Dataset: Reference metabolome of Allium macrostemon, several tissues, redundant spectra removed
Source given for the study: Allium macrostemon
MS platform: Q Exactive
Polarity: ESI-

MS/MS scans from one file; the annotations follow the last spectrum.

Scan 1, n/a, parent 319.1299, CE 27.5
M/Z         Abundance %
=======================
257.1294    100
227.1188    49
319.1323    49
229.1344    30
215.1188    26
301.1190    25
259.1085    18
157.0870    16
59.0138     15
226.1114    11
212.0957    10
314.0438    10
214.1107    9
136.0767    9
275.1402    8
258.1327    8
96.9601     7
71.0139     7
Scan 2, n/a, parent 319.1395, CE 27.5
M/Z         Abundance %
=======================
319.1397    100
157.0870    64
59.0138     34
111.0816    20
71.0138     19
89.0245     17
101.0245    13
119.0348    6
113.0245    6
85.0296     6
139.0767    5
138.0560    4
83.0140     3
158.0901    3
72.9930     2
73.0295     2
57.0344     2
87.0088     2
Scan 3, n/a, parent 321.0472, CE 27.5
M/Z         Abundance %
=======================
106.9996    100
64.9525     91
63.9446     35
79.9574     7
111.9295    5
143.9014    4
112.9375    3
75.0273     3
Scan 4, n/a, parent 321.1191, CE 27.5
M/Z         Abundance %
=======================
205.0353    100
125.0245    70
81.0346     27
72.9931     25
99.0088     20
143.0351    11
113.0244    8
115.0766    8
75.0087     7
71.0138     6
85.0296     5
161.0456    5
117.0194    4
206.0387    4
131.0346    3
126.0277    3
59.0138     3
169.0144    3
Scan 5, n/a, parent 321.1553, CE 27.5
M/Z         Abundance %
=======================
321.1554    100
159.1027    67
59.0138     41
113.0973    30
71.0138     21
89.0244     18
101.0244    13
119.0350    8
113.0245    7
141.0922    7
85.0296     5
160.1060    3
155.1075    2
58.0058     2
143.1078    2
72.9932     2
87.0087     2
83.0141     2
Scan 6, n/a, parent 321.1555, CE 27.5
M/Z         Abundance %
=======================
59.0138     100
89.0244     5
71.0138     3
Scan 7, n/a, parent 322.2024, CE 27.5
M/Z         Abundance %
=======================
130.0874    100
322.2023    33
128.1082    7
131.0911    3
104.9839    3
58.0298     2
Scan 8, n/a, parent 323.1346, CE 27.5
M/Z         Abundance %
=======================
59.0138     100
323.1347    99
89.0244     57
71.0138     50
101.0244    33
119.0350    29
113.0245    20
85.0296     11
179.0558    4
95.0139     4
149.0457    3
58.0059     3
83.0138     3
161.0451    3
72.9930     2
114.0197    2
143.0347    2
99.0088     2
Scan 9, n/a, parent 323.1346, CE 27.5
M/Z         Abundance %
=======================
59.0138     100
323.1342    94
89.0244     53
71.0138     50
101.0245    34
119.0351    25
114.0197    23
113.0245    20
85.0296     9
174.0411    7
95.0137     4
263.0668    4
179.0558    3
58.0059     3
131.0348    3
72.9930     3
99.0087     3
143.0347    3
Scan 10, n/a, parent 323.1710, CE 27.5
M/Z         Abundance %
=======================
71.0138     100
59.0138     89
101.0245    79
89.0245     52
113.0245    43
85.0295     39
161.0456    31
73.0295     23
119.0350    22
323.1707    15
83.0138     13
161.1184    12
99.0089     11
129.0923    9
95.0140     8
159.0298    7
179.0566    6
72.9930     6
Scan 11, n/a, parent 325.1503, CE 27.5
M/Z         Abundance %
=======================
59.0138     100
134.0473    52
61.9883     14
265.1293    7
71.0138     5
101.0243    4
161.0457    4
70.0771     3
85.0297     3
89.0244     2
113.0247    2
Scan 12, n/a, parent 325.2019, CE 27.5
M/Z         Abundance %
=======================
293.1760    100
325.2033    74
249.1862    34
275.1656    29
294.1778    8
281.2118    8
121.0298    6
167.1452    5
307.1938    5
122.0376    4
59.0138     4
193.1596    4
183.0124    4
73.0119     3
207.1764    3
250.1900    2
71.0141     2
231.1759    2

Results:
1 (319.1299): Ion formula probably C16H19N2O5-.
Assigned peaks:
- 59.0138: C2H3O2-
- 71.0139: C3H3O2-
- 136.0767: C8H10NO-
- 157.0870: C8H13O3-
- 212.0957: C13H12N2O-•
- 215.1188: C13H15N2O-
- 226.1114: C14H14N2O-•
- 227.1188: C14H15N2O- (C2H4O4 lost)
- 229.1344: C14H17N2O- (C2H2O4 lost)
- 257.1294: C15H17N2O2- (CH2O3 lost)
- 259.1085: C14H15N2O3- (C2H4O2 lost)
- 275.1402: C15H19N2O3- (CO2 lost)
- 301.1190: C16H17N2O4- (H2O lost)
- 319.1323: C16H19N2O5- precursor
2 (319.1395): Likely formula C14H24O8 ([M-H]-, ion C14H23O8-).
Assigned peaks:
- 59.0138: C2H3O2-
- 71.0138: C3H3O2-
- 83.0140: C4H3O2-
- 85.0296: C4H5O2-
- 89.0245: C3H5O3-
- 101.0245: C4H5O3-
- 111.0816: C7H11O-
- 113.0245: C5H5O3-
- 119.0348: C4H7O4-
- 139.0767: C8H11O2-
- 157.0870: C8H13O3-
- 319.1397: C14H23O8- precursor
Chance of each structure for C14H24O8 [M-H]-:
- O=C(O)C(OC1OC(CO)C(O)C(O)C1O)C1CCCCC1 (in silico) 0.09
- C=CCCCCC(OC1OC(CO)C(O)C(O)C1O)C(=O)O (in silico) 0.03
- not listed 0.88
3 (321.0472): Best formula C12H18O6S2 as [M-H]-; not identified further.
Assigned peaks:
- 64.9525: HS2-
4 (321.1191): Likely formula C13H22O9 ([M-H]-, ion C13H21O9-).
Assigned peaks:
- 71.0138: C3H3O2-
- 72.9931: C2HO3-
- 75.0087: C2H3O3-
- 81.0346: C5H5O-
- 85.0296: C4H5O2-
- 99.0088: C4H3O3-
- 113.0244: C5H5O3-
- 115.0766: C6H11O2-
- 125.0245: C6H5O3-
- 143.0351: C6H7O4-
- 161.0456: C6H9O5-
- 205.0353: C7H9O7-
5 (321.1553): Likely formula C14H26O8 ([M-H]-, ion C14H25O8-). Likely class: Fatty Acyls.
Assigned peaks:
- 59.0138: C2H3O2-
- 71.0138: C3H3O2-
- 85.0296: C4H5O2-
- 89.0244: C3H5O3-
- 101.0244: C4H5O3-
- 113.0245: C5H5O3-
- 113.0973: C7H13O-
- 119.0350: C4H7O4-
- 141.0922: C8H13O2-
- 159.1027: C8H15O3-
- 321.1554: C14H25O8- precursor
Chance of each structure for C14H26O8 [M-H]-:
- CCCCCCC(OC1OC(CO)C(O)C(O)C1O)C(=O)O (in silico) 0.16
- not listed 0.84
6 (321.1555): Likely formula C14H26O8 ([M-H]-, ion C14H25O8-).
Assigned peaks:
- 59.0138: C2H3O2-
- 89.0244: C3H5O3-
7 (322.2024): Likely formula C18H29NO4 ([M-H]-, ion C18H28NO4-). Likely class: Carboxylic acids and derivatives.
Assigned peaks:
- 128.1082: C7H14NO-
- 130.0874: C6H12NO2-
- 322.2023: C18H28NO4- precursor
Chance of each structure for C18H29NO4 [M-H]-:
- JA-L-Ile, CCC=CCC1C(=O)CCC1CC(=O)NC(C(=O)O)C(C)CC 0.30
- CCC=CCC1C(=O)CCC1CC(=O)NC(CC(C)C)C(=O)O 0.13
- not listed 0.57
8 (323.1346): Ion formula C13H23O9-; adduct and structure open.
Assigned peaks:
- 59.0138: C2H3O2-
- 71.0138: C3H3O2-
- 85.0296: C4H5O2-
- 89.0244: C3H5O3-
- 101.0244: C4H5O3-
- 113.0245: C5H5O3-
- 119.0350: C4H7O4-
- 179.0558: C6H11O6-
- 323.1347: C13H23O9- precursor
9 (323.1346): Ion formula C13H23O9-; adduct and structure open. Estimated probability 1.00.
Assigned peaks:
- 59.0138: C2H3O2-
- 71.0138: C3H3O2-
- 85.0296: C4H5O2-
- 89.0244: C3H5O3-
- 95.0137: C5H3O2-
- 101.0245: C4H5O3-
- 113.0245: C5H5O3-
- 119.0351: C4H7O4-
- 323.1342: C13H23O9- precursor
10 (323.1710): Ion formula C14H27O8-; adduct and structure open. Estimated probability 1.00.
Assigned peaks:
- 59.0138: C2H3O2-
- 71.0138: C3H3O2-
- 72.9930: C2HO3-
- 73.0295: C3H5O2-
- 83.0138: C4H3O2-
- 85.0295: C4H5O2-
- 89.0245: C3H5O3-
- 95.0140: C5H3O2-
- 99.0089: C4H3O3-
- 101.0245: C4H5O3-
- 113.0245: C5H5O3-
- 119.0350: C4H7O4-
- 129.0923: C7H13O2-
- 159.0298: C6H7O5-
- 161.0456: C6H9O5-
- 161.1184: C8H17O3-
- 179.0566: C6H11O6-
- 323.1707: C14H27O8- precursor
11 (325.1503): Ion formula C13H25O9-; adduct and structure open.
Assigned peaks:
- 59.0138: C2H3O2-
- 71.0138: C3H3O2-
- 101.0243: C4H5O3-
- 161.0457: C6H9O5-
- 265.1293: C11H21O7- (C2H4O2 lost)
12 (325.2019): Likely formula C18H30O5 ([M-H]-, ion C18H29O5-).
Assigned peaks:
- 59.0138: C2H3O2-
- 121.0298: C7H5O2-
- 167.1452: C11H19O-
- 249.1862: C16H25O2- (C2H4O3 lost)
- 275.1656: C17H23O3- (CH6O2 lost)
- 281.2118: C17H29O3- (CO2 lost)
- 293.1760: C17H25O4- (CH4O lost)
- 325.2033: C18H29O5- precursor
Chance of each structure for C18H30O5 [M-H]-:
- 11-(2-methoxy-3,4-dimethyl-5-oxofuran-2-yl)undecanoic acid, COC1(CCCCCCCCCCC(=O)O)OC(=O)C(C)=C1C 0.19
- COC(=O)CCCCCCCCCCC1(O)OC(=O)C(C)=C1C 0.05
- CCC=C(C)C=CCCCC1(OC)CC(C)C(CC(=O)O)OO1 0.03
- not listed 0.73
